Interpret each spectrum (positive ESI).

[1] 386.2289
strong (>30%): 386.2288 [C18H32N3O6+ (precursor)] 229.1549 [C11H21N2O3+] 110.0714 [C5H8N3+] 86.0965 [C5H12N+] 70.0654 [C4H8N+]
medium (5-30%): 340.2241 [C17H30N3O4+ (CH2O2 lost)] 156.0770 [C6H10N3O2+] 129.1025 [C6H13N2O+] 84.0810 [C5H10N+] 72.0810 [C4H10N+]
Assignment: Ion formula probably C18H32N3O6+. (p = 0.83). Retention 119 s.

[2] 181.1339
strong (>30%): 136.1124 [C9H14N+ (CH3NO lost)]
medium (5-30%): 181.1338 [C10H17N2O+ (precursor)] 153.1388 [C9H17N2+ (CO lost)] 137.1157 113.9639 108.0445 [C6H6NO+ (C4H11N lost)] 86.0966 [C5H12N+ (C5H5NO lost)] 84.0809 [C5H10N+ (C5H7NO lost)] 80.0497 [C5H6N+]
weak (<5%): 164.1072 [C10H14NO+ (NH3 lost)]
Assignment: Ion formula C10H17N2O+; adduct and structure open. (p = 0.98). Retention 122 s.

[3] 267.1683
strong (>30%): 267.1681 [C12H24N2NaO3+ (precursor)] 154.0840 [C6H13NNaO2+]
medium (5-30%): 72.0811 [C4H10N+]
weak (<5%): 222.1127 196.0948 [C8H15NNaO3+ (C4H9N lost)] 168.0635 [C6H11NNaO3+ (C6H13N lost)] 167.0898 86.0966 [C5H12N+] 84.0809 [C5H10N+] 73.0844
Assignment: C12H24N2NaO3+; most likely C12H24N2O3 as [M+Na]+. No structure assigned. (p = 0.96). Retention 125 s.
Candidates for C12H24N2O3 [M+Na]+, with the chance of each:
- Leucylleucine, CC(C)CC(N)C(=O)NC(CC(C)C)C(=O)O: 23%
- H-Ile-Leu-OH, CCC(C)C(N)C(=O)NC(CC(C)C)C(=O)O: 7%
- Isoleucylisoleucine, CCC(C)C(N)C(=O)NC(C(=O)O)C(C)CC: 6%
- H-Leu-Ile-OH, CCC(C)C(NC(=O)C(N)CC(C)C)C(=O)O: 4%
- none of these: 60%

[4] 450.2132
strong (>30%): 195.0657 [C10H11O4+]
medium (5-30%): 450.2130 [C23H32NO8+ (precursor)] 391.1389 [C20H23O8+ (C3H9N lost)] 196.0689 151.0393 [C8H7O3+] 129.1025 86.0966 84.0809 72.0810 70.0654
Assignment: Ion formula C23H32NO8+; adduct and structure open. (p = 0.95). Retention 128 s.
Candidates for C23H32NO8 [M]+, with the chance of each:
- COc1cc(C(O)C(CO)Oc2ccc(C(=O)OCC[N+](C)(C)C)cc2OC)ccc1O (in silico): 17%
- none of these: 83%

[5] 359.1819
strong (>30%): 201.1238 [C9H17N2O3+] 183.1132 [C9H15N2O2+] 181.0498 [C9H9O4+] 132.1022 [C6H14NO2+] 87.0442 [C4H7O2+] 86.0966 [C5H12N+] 72.0811 [C4H10N+]
medium (5-30%): 197.1289 [C10H17N2O2+] 158.0966 [C11H12N+] 116.0708 [C5H10NO2+]
Assignment: Level 4: C16H26N2O7 | [M+H]+. Retention 129 s.

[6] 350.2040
strong (>30%): 350.2052 [C16H29N3NaO4+ (precursor)] 253.1523 [C11H22N2NaO3+ (C5H7NO lost)] 138.0528 [C5H9NNaO2+] 86.0965 [C5H12N+]
medium (5-30%): 206.1180 [C12H16NO2+] 152.1433 [C10H18N+] 143.1180 [C7H15N2O+] 116.0708 [C5H10NO2+] 84.0810 [C5H10N+] 70.0655 [C4H8N+]
Assignment: C16H29N3NaO4+; most likely C16H29N3O4 as [M+Na]+. No structure assigned. (p = 0.92). Retention 130 s.

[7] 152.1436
strong (>30%): 152.1436 [C10H18N+ (precursor)] 136.1125 [C9H14N+ (CH4 lost)] 135.1171 [C10H15+ (NH3 lost)] 86.0966 [C5H12N+ (C5H6 lost)]
medium (5-30%): 84.0809 [C5H10N+ (C5H8 lost)] 80.0497 [C5H6N+ (C5H12 lost)]
weak (<5%): 93.0700 [C7H9+ (C3H9N lost)]
Assignment: Ion formula C10H18N+; adduct and structure open. Likely class: Organonitrogen compounds. (p = 1.00). Retention 132 s.

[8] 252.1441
strong (>30%): 217.1071 [C10H17O5+ (H2O + NH3 lost)] 143.0706 [C7H11O3+]
medium (5-30%): 235.0963 161.0809 [C7H13O4+ (C3H9NO2 lost)] 125.0600 [C7H9O2+] 120.0811 108.0445 107.0493 [C7H7O+] 86.0602 69.0702 [C5H9+]
Assignment: C10H22NO6+; most likely C10H18O6 as [M+NH4]+. No structure assigned. (p = 0.95). Retention 133 s.
Candidates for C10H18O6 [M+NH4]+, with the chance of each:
- 7-(2,3-dihydroxypropoxy)-7-oxoheptanoic acid, O=C(O)CCCCCC(=O)OCC(O)CO (in silico): 13%
- O=C(O)CCCCCC(=O)OC(CO)CO (in silico): 5%
- none of these: 82%

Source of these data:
Source: Homo sapiens
Acquired on: Q Exactive
Study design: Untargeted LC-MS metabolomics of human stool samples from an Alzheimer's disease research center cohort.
Run details: material: stool
Data set: U19 Stanford ADRC Samples
MassIVE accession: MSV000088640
